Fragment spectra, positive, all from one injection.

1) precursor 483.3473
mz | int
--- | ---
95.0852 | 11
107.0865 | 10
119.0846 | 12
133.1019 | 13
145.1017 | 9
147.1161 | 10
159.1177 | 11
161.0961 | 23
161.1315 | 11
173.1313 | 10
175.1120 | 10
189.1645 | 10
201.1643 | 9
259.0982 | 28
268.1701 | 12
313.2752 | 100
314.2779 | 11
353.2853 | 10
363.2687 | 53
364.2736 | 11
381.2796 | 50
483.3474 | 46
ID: The ion is C31H47O4+. Retention 7.3 min.
Fragment ions: 483.3474 = C31H47O4+ precursor; 381.2796 = C26H37O2+ loss of C5H10O2; 363.2687 = C26H35O+ loss of C5H12O3; 353.2853 = C25H37O+ loss of C6H10O3; 313.2752 = C19H37O3+ loss of C12H10O; 201.1643 = C15H21+; 189.1645 = C14H21+; 175.1120 = C12H15O+; 161.0961 = C11H13O+; 159.1177 = C12H15+; 147.1161 = C11H15+; 145.1017 = C11H13+; 133.1019 = C10H13+; 119.0846 = C9H11+; 95.0852 = C7H11+

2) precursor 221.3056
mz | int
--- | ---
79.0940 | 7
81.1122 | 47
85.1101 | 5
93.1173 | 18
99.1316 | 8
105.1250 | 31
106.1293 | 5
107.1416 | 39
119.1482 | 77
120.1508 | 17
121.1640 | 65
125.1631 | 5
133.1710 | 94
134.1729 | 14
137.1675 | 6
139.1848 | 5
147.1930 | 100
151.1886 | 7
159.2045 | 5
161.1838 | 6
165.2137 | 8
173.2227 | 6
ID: No annotation. Retention 7.4 min.

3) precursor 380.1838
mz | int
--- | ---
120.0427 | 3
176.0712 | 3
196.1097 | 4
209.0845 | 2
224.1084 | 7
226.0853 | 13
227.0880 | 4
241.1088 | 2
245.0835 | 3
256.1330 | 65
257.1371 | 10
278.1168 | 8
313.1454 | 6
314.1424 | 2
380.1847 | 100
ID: C21H27NNaO4+; most likely C21H27NO4 as [M+Na]+. No structure assigned. Likely class: Quinolines and derivatives. Retention 7.4 min.
Fragment ions: 380.1847 = C21H27NNaO4+ precursor; 278.1168 = C18H16NO2+ loss of C3H11NaO2; 256.1330 = C16H18NO2+ loss of C5H9NaO2; 226.0853 = C14H12NO2+ loss of C7H15NaO2; 196.1097 = C12H15NNa+ loss of C9H12O4; 176.0712 = C10H10NO2+; 120.0427 = C5H7NNaO+

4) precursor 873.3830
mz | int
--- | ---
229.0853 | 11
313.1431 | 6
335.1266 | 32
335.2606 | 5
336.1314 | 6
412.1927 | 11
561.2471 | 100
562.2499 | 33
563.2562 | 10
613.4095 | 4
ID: Not annotated. Retention 7.5 min.

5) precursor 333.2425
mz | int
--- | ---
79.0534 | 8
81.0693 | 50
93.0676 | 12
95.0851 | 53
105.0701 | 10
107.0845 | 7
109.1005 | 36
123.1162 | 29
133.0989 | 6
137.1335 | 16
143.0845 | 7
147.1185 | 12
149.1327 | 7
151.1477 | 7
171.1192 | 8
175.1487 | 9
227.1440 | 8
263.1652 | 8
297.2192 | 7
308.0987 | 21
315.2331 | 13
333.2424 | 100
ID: C21H33O3+; most likely C21H32O3 as [M+H]+. No structure assigned. Retention 7.5 min.
Fragment ions: 333.2424 = C21H33O3+ precursor; 315.2331 = C21H31O2+ loss of H2O; 263.1652 = C16H23O3+ loss of C5H10; 175.1487 = C13H19+ loss of C8H14O3; 151.1477 = C11H19+ loss of C10H14O3; 149.1327 = C11H17+ loss of C10H16O3; 143.0845 = C11H11+ loss of C10H22O3; 123.1162 = C9H15+; 109.1005 = C8H13+; 105.0701 = C8H9+; 95.0851 = C7H11+; 81.0693 = C6H9+; 79.0534 = C6H7+

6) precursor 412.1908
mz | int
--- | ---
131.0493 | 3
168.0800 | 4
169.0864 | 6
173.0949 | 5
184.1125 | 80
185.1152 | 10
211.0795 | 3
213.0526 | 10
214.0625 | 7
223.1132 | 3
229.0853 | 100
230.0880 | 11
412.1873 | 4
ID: Unknown. Retention 7.5 min.

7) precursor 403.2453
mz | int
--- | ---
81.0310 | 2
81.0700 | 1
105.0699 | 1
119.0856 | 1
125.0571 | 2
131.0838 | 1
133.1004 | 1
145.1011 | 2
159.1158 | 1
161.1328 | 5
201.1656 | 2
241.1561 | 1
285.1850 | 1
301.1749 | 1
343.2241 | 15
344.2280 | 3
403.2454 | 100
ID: C22H36NaO5+; most likely C22H36O5 as [M+Na]+. No structure assigned. Likely class: Prenol lipids. Retention 7.5 min.
Fragment ions: 403.2454 = C22H36NaO5+ precursor; 343.2241 = C20H32NaO3+ loss of C2H4O2; 285.1850 = C19H25O2+ loss of C3H11NaO3; 241.1561 = C15H22NaO+ loss of C7H14O4; 161.1328 = C12H17+; 145.1011 = C11H13+; 133.1004 = C10H13+; 125.0571 = C5H10NaO2+; 119.0856 = C9H11+; 105.0699 = C8H9+; 81.0700 = C6H9+; 81.0310 = C3H6NaO+

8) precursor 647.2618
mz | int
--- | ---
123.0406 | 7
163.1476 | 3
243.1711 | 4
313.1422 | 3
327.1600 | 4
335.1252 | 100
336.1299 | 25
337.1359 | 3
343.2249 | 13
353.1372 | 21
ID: The ion is C38H40NaO8+. Likely class: Coumarins and derivatives. Retention 7.7 min.
Fragment ions: 335.1252 = C19H20NaO4+; 243.1711 = C15H24NaO+; 123.0406 = C5H8NaO2+

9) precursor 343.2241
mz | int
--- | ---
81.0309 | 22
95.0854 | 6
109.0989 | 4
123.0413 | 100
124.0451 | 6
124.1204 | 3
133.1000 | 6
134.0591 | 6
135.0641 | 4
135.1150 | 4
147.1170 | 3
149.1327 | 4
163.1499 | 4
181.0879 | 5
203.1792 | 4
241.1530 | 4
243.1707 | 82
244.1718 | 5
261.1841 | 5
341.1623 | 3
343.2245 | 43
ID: C20H32NaO3+; most likely C20H32O3 as [M+Na]+. No structure assigned. Likely class: Prenol lipids. Retention 7.7 min.
Fragment ions: 343.2245 = C20H32NaO3+ precursor; 261.1841 = C17H25O2+ loss of C3H7NaO; 243.1707 = C15H24NaO+ loss of C5H8O2; 123.0413 = C5H8NaO2+; 95.0854 = C7H11+; 81.0309 = C3H6NaO+

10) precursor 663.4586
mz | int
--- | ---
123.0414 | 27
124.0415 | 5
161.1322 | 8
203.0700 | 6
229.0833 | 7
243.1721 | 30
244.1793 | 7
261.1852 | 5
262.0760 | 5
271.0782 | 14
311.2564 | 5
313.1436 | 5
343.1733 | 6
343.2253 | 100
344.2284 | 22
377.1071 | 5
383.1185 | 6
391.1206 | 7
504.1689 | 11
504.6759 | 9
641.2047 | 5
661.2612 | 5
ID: The ion is C40H64NaO6+. Retention 7.7 min.
Fragment ions: 313.1436 = C19H21O4+; 261.1852 = C17H25O2+; 243.1721 = C15H24NaO+; 229.0833 = C12H14NaO3+; 203.0700 = C12H11O3+; 161.1322 = C12H17+; 123.0414 = C5H8NaO2+

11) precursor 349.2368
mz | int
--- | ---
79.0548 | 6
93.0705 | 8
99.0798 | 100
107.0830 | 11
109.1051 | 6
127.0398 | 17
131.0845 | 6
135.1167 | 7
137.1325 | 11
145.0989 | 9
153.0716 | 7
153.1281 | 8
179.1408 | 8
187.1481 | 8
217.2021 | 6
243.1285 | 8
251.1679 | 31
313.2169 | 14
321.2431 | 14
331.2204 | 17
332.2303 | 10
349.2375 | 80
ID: The ion is C21H33O4+. Retention 7.7 min.
Candidates, with the chance of each: Alfadolone, CC12CC(=O)C3C(CCC4CC(O)CCC43C)C1CCC2C(=O)CO as [M+H]+: 0.34; CC(=O)C1(O)CCC2C3CCC4CC(O)CCC4(C)C3C(=O)CC21C as [M+H]+: 0.20; CC12CCC(O)CC1CCC1C2C(O)CC2(C)C1CCC2(O)C(=O)CO as [M+H-H2O]+: 0.10; not listed: 0.36
Fragment ions: 349.2375 = C21H33O4+ precursor; 321.2431 = C20H33O3+ loss of CO; 313.2169 = C21H29O2+ loss of 2 H2O; 187.1481 = C14H19+ loss of C7H14O4; 153.1281 = C10H17O+ loss of C11H16O3; 137.1325 = C10H17+; 135.1167 = C10H15+; 127.0398 = C6H7O3+; 99.0798 = C6H11O+; 93.0705 = C7H9+; 79.0548 = C6H7+

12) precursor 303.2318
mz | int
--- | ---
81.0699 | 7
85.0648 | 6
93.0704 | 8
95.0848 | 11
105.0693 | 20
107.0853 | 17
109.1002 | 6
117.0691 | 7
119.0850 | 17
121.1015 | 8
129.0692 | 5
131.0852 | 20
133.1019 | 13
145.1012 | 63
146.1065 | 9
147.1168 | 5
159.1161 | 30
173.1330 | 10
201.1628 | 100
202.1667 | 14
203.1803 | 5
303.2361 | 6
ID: The ion is C20H31O2+. Likely class: Prenol lipids. Retention 7.8 min.
Fragment ions: 203.1803 = C15H23+ loss of C5H8O2; 201.1628 = C15H21+ loss of C5H10O2; 173.1330 = C13H17+ loss of C7H14O2; 159.1161 = C12H15+ loss of C8H16O2; 147.1168 = C11H15+ loss of C9H16O2; 145.1012 = C11H13+ loss of C9H18O2; 133.1019 = C10H13+ loss of C10H18O2; 131.0852 = C10H11+ loss of C10H20O2; 129.0692 = C10H9+ loss of C10H22O2; 121.1015 = C9H13+ loss of C11H18O2; 119.0850 = C9H11+ loss of C11H20O2; 117.0691 = C9H9+ loss of C11H22O2; 107.0853 = C8H11+ loss of C12H20O2; 105.0693 = C8H9+ loss of C12H22O2; 95.0848 = C7H11+; 93.0704 = C7H9+; 85.0648 = C5H9O+; 81.0699 = C6H9+

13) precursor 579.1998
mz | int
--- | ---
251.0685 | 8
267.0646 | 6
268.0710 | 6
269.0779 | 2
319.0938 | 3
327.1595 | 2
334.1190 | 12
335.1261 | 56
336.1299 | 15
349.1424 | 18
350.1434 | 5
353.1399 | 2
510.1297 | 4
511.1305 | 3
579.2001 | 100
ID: C33H32NaO8+; most likely C33H32O8 as [M+Na]+. No structure assigned. Retention 8.0 min.
Candidates for C33H32O8 [M+Na]+, with the chance of each: C=CC(C)(C)c1c2c(c(OC3c4c(ccc5ccc(=O)oc45)OC(C)(C)C3O)c3ccc(=O)oc13)C=CC(C)(C)O2: 0.09; C=CC(C)(C)c1c2c(cc3ccc(=O)oc13)C(OC1c3c(ccc4ccc(=O)oc34)OC(C)(C)C1O)=CC(C)(C)O2: 0.03; not listed: 0.88
Fragment ions: 579.2001 = C33H32NaO8+ precursor; 327.1595 = C20H23O4+; 319.0938 = C18H16NaO4+; 267.0646 = C16H11O4+; 251.0685 = C14H12NaO3+

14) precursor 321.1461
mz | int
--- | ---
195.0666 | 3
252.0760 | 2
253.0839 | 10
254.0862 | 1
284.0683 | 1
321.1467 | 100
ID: C19H22NaO3+; most likely C19H22O3 as [M+Na]+. No structure assigned. Likely class: Coumarins and derivatives. This ion alone may not settle the call. Retention 8.1 min.
Fragment ions: 321.1467 = C19H22NaO3+ precursor; 253.0839 = C14H14NaO3+ loss of C5H8; 252.0760 = C14H13NaO3+•

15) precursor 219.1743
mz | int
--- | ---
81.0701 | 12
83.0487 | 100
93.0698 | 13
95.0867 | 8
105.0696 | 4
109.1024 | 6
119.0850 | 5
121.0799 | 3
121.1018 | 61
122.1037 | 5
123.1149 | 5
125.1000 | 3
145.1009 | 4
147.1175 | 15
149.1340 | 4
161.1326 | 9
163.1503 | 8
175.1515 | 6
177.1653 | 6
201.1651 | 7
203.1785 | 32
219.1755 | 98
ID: The ion is C15H23O+. Likely class: Prenol lipids. Retention 8.1 min.
Fragment ions: 219.1755 = C15H23O+ precursor; 161.1326 = C12H17+ loss of C3H6O; 147.1175 = C11H15+ loss of C4H8O; 145.1009 = C11H13+ loss of C4H10O; 121.1018 = C9H13+ loss of C6H10O; 119.0850 = C9H11+ loss of C6H12O; 105.0696 = C8H9+ loss of C7H14O; 93.0698 = C7H9+ loss of C8H14O; 83.0487 = C5H7O+ loss of C10H16; 81.0701 = C6H9+ loss of C9H14O

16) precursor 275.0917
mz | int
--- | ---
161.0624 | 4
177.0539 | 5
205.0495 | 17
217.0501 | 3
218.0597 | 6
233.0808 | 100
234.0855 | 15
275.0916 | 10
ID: The ion is C15H15O5+. Retention 8.2 min.
Fragment ions: 275.0916 = C15H15O5+ precursor; 233.0808 = C13H13O4+ loss of C2H2O; 205.0495 = C11H9O4+ loss of C4H6O; 177.0539 = C10H9O3+ loss of C5H6O2

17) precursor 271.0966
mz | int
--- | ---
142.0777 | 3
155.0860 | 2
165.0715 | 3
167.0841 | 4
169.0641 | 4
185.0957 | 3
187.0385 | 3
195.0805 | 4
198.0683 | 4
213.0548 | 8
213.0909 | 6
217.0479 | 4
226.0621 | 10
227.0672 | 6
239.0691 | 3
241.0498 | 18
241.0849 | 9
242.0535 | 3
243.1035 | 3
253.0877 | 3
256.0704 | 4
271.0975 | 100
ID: C16H15O4+; most likely C16H14O4 as [M+H]+. No structure assigned. Retention 8.2 min.
Fragment ions: 271.0975 = C16H15O4+ precursor; 241.0849 = C15H13O3+ loss of CH2O; 241.0498 = C14H9O4+ loss of C2H6; 239.0691 = C15H11O3+ loss of CH4O; 226.0621 = C14H10O3+•; 213.0909 = C14H13O2+ loss of C2H2O2; 213.0548 = C13H9O3+ loss of C3H6O; 198.0683 = C13H10O2+•; 195.0805 = C14H11O+ loss of C2H4O3; 187.0385 = C11H7O3+ loss of C5H8O; 185.0957 = C13H13O+ loss of C3H2O3; 169.0641 = C12H9O+ loss of C4H6O3; 155.0860 = C12H11+ loss of C4H4O4; 142.0777 = C11H10+•

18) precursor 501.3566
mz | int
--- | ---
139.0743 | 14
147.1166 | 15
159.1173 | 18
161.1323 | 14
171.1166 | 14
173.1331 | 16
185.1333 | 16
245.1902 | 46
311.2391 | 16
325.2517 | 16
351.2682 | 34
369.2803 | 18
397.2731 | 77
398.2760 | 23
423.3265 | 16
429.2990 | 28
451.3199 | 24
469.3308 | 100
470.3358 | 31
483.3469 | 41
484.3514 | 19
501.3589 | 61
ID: The ion is C31H49O5+. Retention 8.3 min.
Fragment ions: 501.3589 = C31H49O5+ precursor; 483.3469 = C31H47O4+ loss of H2O; 469.3308 = C30H45O4+ loss of CH4O; 451.3199 = C30H43O3+ loss of CH6O2; 429.2990 = C27H41O4+ loss of C4H8O; 423.3265 = C29H43O2+ loss of C2H6O3; 397.2731 = C26H37O3+ loss of C5H12O2; 369.2803 = C25H37O2+ loss of C6H12O3; 351.2682 = C25H35O+ loss of C6H14O4; 325.2517 = C23H33O+ loss of C8H16O4; 245.1902 = C17H25O+; 185.1333 = C14H17+; 173.1331 = C13H17+; 171.1166 = C13H15+; 161.1323 = C12H17+; 159.1173 = C12H15+; 147.1166 = C11H15+

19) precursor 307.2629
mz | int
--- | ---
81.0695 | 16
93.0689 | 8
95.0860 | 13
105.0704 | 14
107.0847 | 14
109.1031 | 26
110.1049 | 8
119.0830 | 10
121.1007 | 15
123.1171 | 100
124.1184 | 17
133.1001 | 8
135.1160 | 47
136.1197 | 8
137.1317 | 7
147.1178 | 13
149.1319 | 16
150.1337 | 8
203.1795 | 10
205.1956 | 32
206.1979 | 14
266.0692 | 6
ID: The ion is C20H35O2+. Retention 8.4 min.
Fragment ions: 205.1956 = C15H25+ loss of C5H10O2; 203.1795 = C15H23+ loss of C5H12O2; 149.1319 = C11H17+ loss of C9H18O2; 137.1317 = C10H17+ loss of C10H18O2; 135.1160 = C10H15+ loss of C10H20O2; 123.1171 = C9H15+ loss of C11H20O2; 121.1007 = C9H13+ loss of C11H22O2; 107.0847 = C8H11+; 105.0704 = C8H9+; 95.0860 = C7H11+; 93.0689 = C7H9+; 81.0695 = C6H9+

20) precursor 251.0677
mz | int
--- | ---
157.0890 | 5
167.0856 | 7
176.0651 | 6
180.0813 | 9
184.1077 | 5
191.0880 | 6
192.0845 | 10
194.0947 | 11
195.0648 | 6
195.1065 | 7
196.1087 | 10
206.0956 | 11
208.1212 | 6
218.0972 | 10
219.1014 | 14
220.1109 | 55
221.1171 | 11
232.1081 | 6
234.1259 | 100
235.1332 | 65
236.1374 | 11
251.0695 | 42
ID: Not annotated. Retention 8.4 min.

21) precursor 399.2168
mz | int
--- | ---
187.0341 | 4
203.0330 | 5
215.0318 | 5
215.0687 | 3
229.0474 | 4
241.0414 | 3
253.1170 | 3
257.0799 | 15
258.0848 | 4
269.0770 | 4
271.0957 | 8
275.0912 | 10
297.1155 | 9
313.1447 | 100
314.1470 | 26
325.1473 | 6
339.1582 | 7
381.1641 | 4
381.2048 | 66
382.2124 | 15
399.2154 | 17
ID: C24H31O5+; most likely C24H30O5 as [M+H]+. No structure assigned. Likely class: Coumarins and derivatives. Retention 8.4 min.
Fragment ions: 399.2154 = C24H31O5+ precursor; 382.2124 = C24H30O4+•; 381.2048 = C24H29O4+ loss of H2O; 339.1582 = C21H23O4+ loss of C3H8O; 313.1447 = C19H21O4+ loss of C5H10O; 275.0912 = C15H15O5+ loss of C9H16; 271.0957 = C16H15O4+ loss of C8H16O; 257.0799 = C15H13O4+ loss of C9H18O; 203.0330 = C11H7O4+ loss of C13H24O

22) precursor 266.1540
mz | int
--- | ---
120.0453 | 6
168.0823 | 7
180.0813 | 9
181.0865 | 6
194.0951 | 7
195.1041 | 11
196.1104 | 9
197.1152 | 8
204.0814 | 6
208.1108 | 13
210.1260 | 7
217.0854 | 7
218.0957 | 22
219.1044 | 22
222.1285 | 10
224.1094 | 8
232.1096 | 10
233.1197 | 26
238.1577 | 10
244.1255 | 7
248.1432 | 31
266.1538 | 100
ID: The ion is C18H20NO+. Retention 8.4 min.
Fragment ions: 266.1538 = C18H20NO+ precursor; 248.1432 = C18H18N+ loss of H2O; 233.1197 = C17H15N+•; 222.1285 = C16H16N+ loss of C2H4O; 219.1044 = C16H13N+•; 218.0957 = C16H12N+ loss of C2H8O; 204.0814 = C15H10N+ loss of C3H10O; 195.1041 = C14H13N+•; 180.0813 = C13H10N+ loss of C5H10O; 120.0453 = C7H6NO+ loss of C11H14

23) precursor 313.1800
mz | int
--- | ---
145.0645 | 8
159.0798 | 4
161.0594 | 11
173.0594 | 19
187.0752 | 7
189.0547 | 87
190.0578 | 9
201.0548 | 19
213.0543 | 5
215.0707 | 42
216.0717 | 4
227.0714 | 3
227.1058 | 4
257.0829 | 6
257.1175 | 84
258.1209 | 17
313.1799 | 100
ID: The ion is C20H25O3+. Retention 8.4 min.
Fragment ions: 313.1799 = C20H25O3+ precursor; 257.1175 = C16H17O3+ loss of C4H8; 227.1058 = C15H15O2+ loss of C5H10O; 215.0707 = C13H11O3+ loss of C7H14; 213.0543 = C13H9O3+ loss of C7H16; 201.0548 = C12H9O3+ loss of C8H16; 189.0547 = C11H9O3+ loss of C9H16; 187.0752 = C12H11O2+ loss of C8H14O; 173.0594 = C11H9O2+ loss of C9H16O; 161.0594 = C10H9O2+ loss of C10H16O; 159.0798 = C11H11O+ loss of C9H14O2; 145.0645 = C10H9O+ loss of C10H16O2

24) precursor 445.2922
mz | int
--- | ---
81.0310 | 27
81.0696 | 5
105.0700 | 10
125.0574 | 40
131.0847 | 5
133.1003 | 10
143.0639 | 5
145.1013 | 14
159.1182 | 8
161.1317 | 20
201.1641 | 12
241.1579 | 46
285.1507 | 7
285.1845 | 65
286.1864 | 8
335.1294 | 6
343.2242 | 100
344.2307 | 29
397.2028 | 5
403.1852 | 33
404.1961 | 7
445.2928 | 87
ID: C25H42NaO5+; most likely C25H42O5 as [M+Na]+. No structure assigned. Likely class: Prenol lipids. Retention 8.6 min.
Fragment ions: 445.2928 = C25H42NaO5+ precursor; 344.2307 = C20H33NaO3+•; 343.2242 = C20H32NaO3+ loss of C5H10O2; 241.1579 = C17H21O+; 201.1641 = C15H21+; 161.1317 = C12H17+; 145.1013 = C11H13+; 133.1003 = C10H13+; 131.0847 = C10H11+; 125.0574 = C5H10NaO2+; 105.0700 = C8H9+; 81.0696 = C6H9+; 81.0310 = C3H6NaO+

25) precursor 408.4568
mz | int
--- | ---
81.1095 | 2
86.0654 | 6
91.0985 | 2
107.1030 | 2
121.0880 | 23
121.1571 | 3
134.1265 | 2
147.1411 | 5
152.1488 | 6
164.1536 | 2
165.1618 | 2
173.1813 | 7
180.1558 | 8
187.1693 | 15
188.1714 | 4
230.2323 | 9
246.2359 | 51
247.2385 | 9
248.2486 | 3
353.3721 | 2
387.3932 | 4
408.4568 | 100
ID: No confident match or formula. Retention 8.7 min.

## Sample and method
Organism: Citrus sinensis
Acquired on: maXis 4G
Preparation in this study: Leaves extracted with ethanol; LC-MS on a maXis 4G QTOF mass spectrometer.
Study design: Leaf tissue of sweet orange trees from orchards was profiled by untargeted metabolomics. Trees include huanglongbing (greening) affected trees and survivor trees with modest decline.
Extract: ethanol
Material: leaf
Method: maXis 4G LC-MS
Title: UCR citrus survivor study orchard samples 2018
Tags: citrus, greening, HLB, leaf, orchard, florida
